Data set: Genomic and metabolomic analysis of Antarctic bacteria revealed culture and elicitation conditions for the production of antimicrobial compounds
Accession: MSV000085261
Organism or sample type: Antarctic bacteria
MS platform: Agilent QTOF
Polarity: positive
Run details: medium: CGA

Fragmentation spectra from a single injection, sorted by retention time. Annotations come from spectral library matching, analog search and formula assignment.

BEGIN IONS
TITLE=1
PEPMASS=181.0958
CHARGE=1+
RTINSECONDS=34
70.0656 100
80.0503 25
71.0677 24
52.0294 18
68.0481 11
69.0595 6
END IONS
The ion is C9H13N2O2+.
Fragment ions: m/z 68.0481 C4H6N+; m/z 70.0656 C4H8N+; m/z 80.0503 C5H6N+

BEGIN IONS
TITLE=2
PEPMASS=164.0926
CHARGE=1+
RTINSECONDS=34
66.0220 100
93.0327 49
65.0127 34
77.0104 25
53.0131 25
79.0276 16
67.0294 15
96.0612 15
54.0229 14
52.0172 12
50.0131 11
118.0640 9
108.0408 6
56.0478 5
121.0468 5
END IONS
C7H10N5+; most likely C7H9N5 as [M+H]+. No structure assigned.
Ranked candidates for C7H9N5 [M+H]+: 0.11 6-dimethylaminopurine, CN(C)c1ncnc2nc[nH]c12; 0.89 other
Fragment ions: m/z 52.0172 C3H2N+; m/z 53.0131 C2HN2+; m/z 56.0478 C3H6N+; m/z 65.0127 C3HN2+ loss of C4H9N3; m/z 67.0294 C3H3N2+ loss of C4H7N3; m/z 79.0276 C4H3N2+ loss of C3H7N3

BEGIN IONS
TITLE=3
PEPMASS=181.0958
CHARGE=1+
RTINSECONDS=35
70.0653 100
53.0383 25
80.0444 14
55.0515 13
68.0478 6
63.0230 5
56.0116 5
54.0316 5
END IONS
The ion is C9H13N2O2+.
Fragment ions: m/z 53.0383 C4H5+; m/z 56.0116 C2H2NO+; m/z 63.0230 C5H3+; m/z 68.0478 C4H6N+; m/z 70.0653 C4H8N+

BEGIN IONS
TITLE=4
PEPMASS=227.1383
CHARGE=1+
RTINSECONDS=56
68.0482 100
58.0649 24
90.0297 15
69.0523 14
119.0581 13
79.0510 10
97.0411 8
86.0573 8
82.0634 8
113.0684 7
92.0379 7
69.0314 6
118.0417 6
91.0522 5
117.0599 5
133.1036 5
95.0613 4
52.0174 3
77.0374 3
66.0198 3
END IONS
C11H19N2O3+; most likely C11H18N2O3 as [M+H]+. No structure assigned.
Ranked candidates for C11H18N2O3 [M+H]+: 0.08 cyclo(L-Leu-L-4-Hyp), CC(C)CC1NC(=O)C2CC(O)CN2C1=O; 0.04 CC(C)CC1NC(=O)C2C(O)CCN2C1=O; 0.88 other
Fragment ions: m/z 58.0649 C3H8N+; m/z 68.0482 C4H6N+; m/z 82.0634 C5H8N+; m/z 95.0613 C5H7N2+

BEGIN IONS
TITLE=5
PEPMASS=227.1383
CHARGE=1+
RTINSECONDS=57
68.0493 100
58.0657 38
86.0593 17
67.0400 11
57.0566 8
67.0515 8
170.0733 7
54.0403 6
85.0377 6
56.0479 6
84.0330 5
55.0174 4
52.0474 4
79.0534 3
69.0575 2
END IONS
C11H19N2O3+; most likely C11H18N2O3 as [M+H]+. No structure assigned.
Ranked candidates for C11H18N2O3 [M+H]+: 0.10 CC(C)CC1NC(=O)C2C(O)CCN2C1=O; 0.09 cyclo(L-Leu-L-4-Hyp), CC(C)CC1NC(=O)C2CC(O)CN2C1=O; 0.06 CCC(C)C1NC(=O)C2C(O)CCN2C1=O; 0.04 CCC(C)C1NC(=O)C2CC(O)CN2C1=O; 0.71 other
Fragment ions: m/z 55.0174 C3H3O+; m/z 56.0479 C3H6N+; m/z 58.0657 C3H8N+; m/z 68.0493 C4H6N+; m/z 86.0593 C4H8NO+

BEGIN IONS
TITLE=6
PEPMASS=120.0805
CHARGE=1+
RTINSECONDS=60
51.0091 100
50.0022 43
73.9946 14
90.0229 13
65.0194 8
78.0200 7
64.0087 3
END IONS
The ion is C8H10N+.
Fragment ions: m/z 50.0022 C3N+ loss of C5H10

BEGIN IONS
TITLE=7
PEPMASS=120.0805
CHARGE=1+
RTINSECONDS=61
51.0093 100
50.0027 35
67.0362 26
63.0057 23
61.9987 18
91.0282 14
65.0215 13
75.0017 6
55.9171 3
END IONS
The ion is C8H10N+.
Fragment ions: m/z 50.0027 C3N+ loss of C5H10

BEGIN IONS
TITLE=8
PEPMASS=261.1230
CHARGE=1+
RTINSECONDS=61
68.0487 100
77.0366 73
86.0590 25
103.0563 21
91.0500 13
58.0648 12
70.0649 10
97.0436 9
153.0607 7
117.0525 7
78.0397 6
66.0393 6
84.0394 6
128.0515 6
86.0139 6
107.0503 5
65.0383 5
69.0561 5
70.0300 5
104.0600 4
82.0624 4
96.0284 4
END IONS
C14H17N2O3+; most likely C14H16N2O3 as [M+H]+. No structure assigned.
Ranked candidates for C14H16N2O3 [M+H]+: 0.33 cyclo(Phe-4-Hyp), O=C1C(Cc2ccccc2)N=C(O)C2CC(O)CN12; 0.07 cyclo(-L-Phe-D-6-Hyp), O=C1C(Cc2ccccc2)N=C(O)C2(O)CCCN12; 0.06 CC12CCC(=O)N1C(Cc1ccccc1)C(=O)N2O; 0.05 O=C1NC(Cc2ccccc2)C(=O)N2CCC(O)C12; 0.49 other
Fragment ions: m/z 58.0648 C3H8N+; m/z 65.0383 C5H5+; m/z 68.0487 C4H6N+; m/z 70.0300 C3H4NO+; m/z 70.0649 C4H8N+; m/z 86.0590 C4H8NO+; m/z 91.0500 C2H7N2O2+; m/z 107.0503 C7H7O+

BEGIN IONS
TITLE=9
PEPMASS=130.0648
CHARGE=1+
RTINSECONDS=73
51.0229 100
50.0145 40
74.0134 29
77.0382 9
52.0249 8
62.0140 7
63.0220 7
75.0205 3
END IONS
[M+H]+, C9H7N, c1ccc2ncccc2c1, Quinoline [level 2] Regioisomers cannot be ruled out by MS2.
Fragment ions: m/z 51.0229 C4H3+ loss of C5H5N; m/z 63.0220 C5H3+ loss of C4H5N; m/z 77.0382 C6H5+ phenyl

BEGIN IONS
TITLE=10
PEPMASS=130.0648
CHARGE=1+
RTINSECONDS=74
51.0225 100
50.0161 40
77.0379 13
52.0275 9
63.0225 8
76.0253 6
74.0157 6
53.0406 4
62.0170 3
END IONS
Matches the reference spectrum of Quinoline. Formula C9H7N, ion [M+H]+, structure c1ccc2ncccc2c1.
Fragment ions: m/z 51.0225 C4H3+ loss of C5H5N; m/z 63.0225 C5H3+ loss of C4H5N; m/z 77.0379 C6H5+ phenyl

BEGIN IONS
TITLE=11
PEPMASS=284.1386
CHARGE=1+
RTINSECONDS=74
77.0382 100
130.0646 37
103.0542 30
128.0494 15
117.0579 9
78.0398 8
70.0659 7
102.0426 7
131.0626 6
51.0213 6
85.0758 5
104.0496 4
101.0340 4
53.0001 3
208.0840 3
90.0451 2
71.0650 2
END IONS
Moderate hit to cyclo(L-Trp-L-Pro), O=C1NC(Cc2c[nH]c3ccccc23)C(=O)N2CCCC12; C16H17N3O2 as [M+H]+. The formula is firmer than the structure.
Fragment ions: m/z 51.0213 C4H3+; m/z 70.0659 C4H8N+; m/z 77.0382 C6H5+; m/z 103.0542 C8H7+; m/z 128.0494 C9H6N+; m/z 130.0646 C9H8N+

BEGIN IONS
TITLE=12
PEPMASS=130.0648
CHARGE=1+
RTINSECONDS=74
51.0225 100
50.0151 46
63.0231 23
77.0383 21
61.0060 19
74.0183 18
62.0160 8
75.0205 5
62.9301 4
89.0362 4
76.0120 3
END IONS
Quinoline, C9H7N, [M+H]+, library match (level 2). SMILES c1ccc2ncccc2c1 May be an in-source fragment of 11.
Fragment ions: m/z 51.0225 C4H3+ loss of C5H5N; m/z 63.0231 C5H3+ loss of C4H5N; m/z 77.0383 C6H5+ phenyl

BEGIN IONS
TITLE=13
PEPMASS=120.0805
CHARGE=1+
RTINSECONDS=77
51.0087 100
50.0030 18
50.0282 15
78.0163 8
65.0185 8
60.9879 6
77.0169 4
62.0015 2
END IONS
The ion is C8H10N+.
Fragment ions: m/z 50.0030 C3N+ loss of C5H10

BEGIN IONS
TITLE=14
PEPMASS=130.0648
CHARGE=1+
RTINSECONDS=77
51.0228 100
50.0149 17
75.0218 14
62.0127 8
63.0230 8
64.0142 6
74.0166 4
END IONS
Level 3: C9H7N | [M+H]+ | Quinoline or isomer | c1ccc2ncccc2c1 Possibly an in-source product of 11.
Fragment ions: m/z 51.0228 C4H3+ loss of C5H5N; m/z 63.0230 C5H3+ loss of C4H5N

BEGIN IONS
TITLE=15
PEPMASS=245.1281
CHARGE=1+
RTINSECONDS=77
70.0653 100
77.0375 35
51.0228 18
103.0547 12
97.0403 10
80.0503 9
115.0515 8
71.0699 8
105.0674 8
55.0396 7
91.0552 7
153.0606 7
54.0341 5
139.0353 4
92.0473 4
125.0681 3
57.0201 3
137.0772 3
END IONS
The ion is C14H17N2O2+.
Fragment ions: m/z 51.0228 C4H3+; m/z 54.0341 C3H4N+; m/z 70.0653 C4H8N+; m/z 77.0375 C6H5+; m/z 80.0503 C5H6N+; m/z 91.0552 C7H7+; m/z 97.0403 C4H5N2O+; m/z 103.0547 C8H7+

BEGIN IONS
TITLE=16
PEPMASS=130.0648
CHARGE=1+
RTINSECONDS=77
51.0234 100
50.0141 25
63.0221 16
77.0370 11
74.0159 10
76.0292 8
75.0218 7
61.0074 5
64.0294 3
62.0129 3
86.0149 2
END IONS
Putatively Quinoline (C9H7N, [M+H]+): c1ccc2ncccc2c1 Possibly an in-source product of 11.
Fragment ions: m/z 51.0234 C4H3+ loss of C5H5N; m/z 63.0221 C5H3+ loss of C4H5N; m/z 77.0370 C6H5+ phenyl

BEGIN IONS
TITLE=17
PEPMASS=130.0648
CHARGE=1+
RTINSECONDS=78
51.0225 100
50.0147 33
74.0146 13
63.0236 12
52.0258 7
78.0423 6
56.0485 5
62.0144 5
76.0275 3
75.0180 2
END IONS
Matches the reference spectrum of Quinoline. Formula C9H7N, ion [M+H]+, structure c1ccc2ncccc2c1.
Fragment ions: m/z 51.0225 C4H3+ loss of C5H5N; m/z 63.0236 C5H3+ loss of C4H5N

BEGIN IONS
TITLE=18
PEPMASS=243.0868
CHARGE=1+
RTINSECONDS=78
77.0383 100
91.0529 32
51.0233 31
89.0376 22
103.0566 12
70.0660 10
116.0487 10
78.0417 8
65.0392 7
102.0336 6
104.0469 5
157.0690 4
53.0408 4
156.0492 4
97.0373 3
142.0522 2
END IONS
[M+H]+ of C12H10N4O2. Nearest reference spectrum lumichrome, Cc1cc2nc3nc(O)nc(O)c3nc2cc1C; the fit is partial, so an isomer is as likely.
Fragment ions: m/z 51.0233 C4H3+; m/z 65.0392 C5H5+; m/z 77.0383 C6H5+; m/z 89.0376 C7H5+; m/z 91.0529 C7H7+; m/z 102.0336 C7H4N+; m/z 116.0487 C8H6N+

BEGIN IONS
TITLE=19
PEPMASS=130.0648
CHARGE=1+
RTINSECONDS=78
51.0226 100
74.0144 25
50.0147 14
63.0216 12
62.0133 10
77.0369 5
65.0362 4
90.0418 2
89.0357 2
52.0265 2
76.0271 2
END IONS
Neutral formula C9H7N ([M+H]+); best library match Quinoline, SMILES c12ccccc1cccn2.
Fragment ions: m/z 51.0226 C4H3+ loss of C5H5N; m/z 63.0216 C5H3+ loss of C4H5N; m/z 77.0369 C6H5+ phenyl

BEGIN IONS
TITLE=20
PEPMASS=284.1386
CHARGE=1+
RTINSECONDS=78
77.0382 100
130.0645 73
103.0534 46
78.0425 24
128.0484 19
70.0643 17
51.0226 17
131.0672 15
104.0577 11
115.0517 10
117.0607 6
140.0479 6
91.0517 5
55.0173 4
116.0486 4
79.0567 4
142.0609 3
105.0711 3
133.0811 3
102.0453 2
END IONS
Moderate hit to cyclo(L-Trp-L-Pro), C1CCN2C(=O)C(Cc3c[nH]c4ccccc34)NC(=O)C12; C16H17N3O2 as [M+H]+. The formula is firmer than the structure.
Fragment ions: m/z 51.0226 C4H3+; m/z 70.0643 C4H8N+; m/z 77.0382 C6H5+; m/z 103.0534 C8H7+; m/z 128.0484 C9H6N+; m/z 130.0645 C9H8N+; m/z 142.0609 C5H8N3O2+

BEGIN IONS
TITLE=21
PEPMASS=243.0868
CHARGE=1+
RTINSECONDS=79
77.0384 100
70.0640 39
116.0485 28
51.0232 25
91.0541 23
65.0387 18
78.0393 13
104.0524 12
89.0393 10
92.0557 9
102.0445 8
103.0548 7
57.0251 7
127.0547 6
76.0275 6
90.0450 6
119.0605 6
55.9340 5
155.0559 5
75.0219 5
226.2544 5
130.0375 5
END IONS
C12H10N4O2, [M+H]+: lumichrome or an isomer (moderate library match). Cc1cc2nc3nc(O)nc(O)c3nc2cc1C.
Fragment ions: m/z 51.0232 C4H3+; m/z 65.0387 C5H5+; m/z 77.0384 C6H5+; m/z 89.0393 C7H5+; m/z 91.0541 C7H7+; m/z 103.0548 C8H7+; m/z 116.0485 C8H6N+

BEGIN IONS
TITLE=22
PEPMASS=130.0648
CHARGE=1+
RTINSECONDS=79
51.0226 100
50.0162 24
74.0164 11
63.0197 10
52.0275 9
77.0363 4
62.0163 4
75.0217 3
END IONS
Level 2: Quinoline | C9H7N | [M+H]+ | c1ccc2ccccc2n1 May be an in-source fragment of 20.
Fragment ions: m/z 51.0226 C4H3+ loss of C5H5N

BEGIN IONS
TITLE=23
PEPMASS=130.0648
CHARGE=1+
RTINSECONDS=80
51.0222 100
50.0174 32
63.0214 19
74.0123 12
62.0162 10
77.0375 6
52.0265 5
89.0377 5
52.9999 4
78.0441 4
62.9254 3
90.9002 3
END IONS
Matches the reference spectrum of Quinoline. Formula C9H7N, ion [M+H]+, structure c1ccc2ncccc2c1. May be an in-source fragment of 20.
Fragment ions: m/z 51.0222 C4H3+ loss of C5H5N; m/z 63.0214 C5H3+ loss of C4H5N; m/z 77.0375 C6H5+ phenyl

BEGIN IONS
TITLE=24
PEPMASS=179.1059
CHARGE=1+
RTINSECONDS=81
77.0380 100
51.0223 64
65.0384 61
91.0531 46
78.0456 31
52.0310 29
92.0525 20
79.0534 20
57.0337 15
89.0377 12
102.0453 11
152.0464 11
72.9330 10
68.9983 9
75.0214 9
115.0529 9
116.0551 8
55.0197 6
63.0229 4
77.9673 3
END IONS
The ion is C11H15O2+.
Fragment ions: m/z 51.0223 C4H3+; m/z 57.0337 C3H5O+; m/z 63.0229 C5H3+; m/z 65.0384 C5H5+; m/z 68.9983 C3HO2+; m/z 77.0380 C6H5+; m/z 79.0534 C6H7+; m/z 89.0377 C7H5+ loss of C4H10O2; m/z 91.0531 C7H7+ loss of C4H8O2; m/z 115.0529 C9H7+ loss of C2H8O2

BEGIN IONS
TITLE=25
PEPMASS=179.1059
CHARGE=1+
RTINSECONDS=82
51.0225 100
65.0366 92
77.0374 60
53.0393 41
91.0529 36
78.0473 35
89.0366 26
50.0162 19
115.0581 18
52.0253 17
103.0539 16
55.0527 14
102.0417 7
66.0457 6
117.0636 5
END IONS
The ion is C11H15O2+.
Fragment ions: m/z 51.0225 C4H3+; m/z 53.0393 C4H5+; m/z 55.0527 C4H7+; m/z 77.0374 C6H5+; m/z 91.0529 C7H7+ loss of C4H8O2; m/z 103.0539 C8H7+ loss of C3H8O2
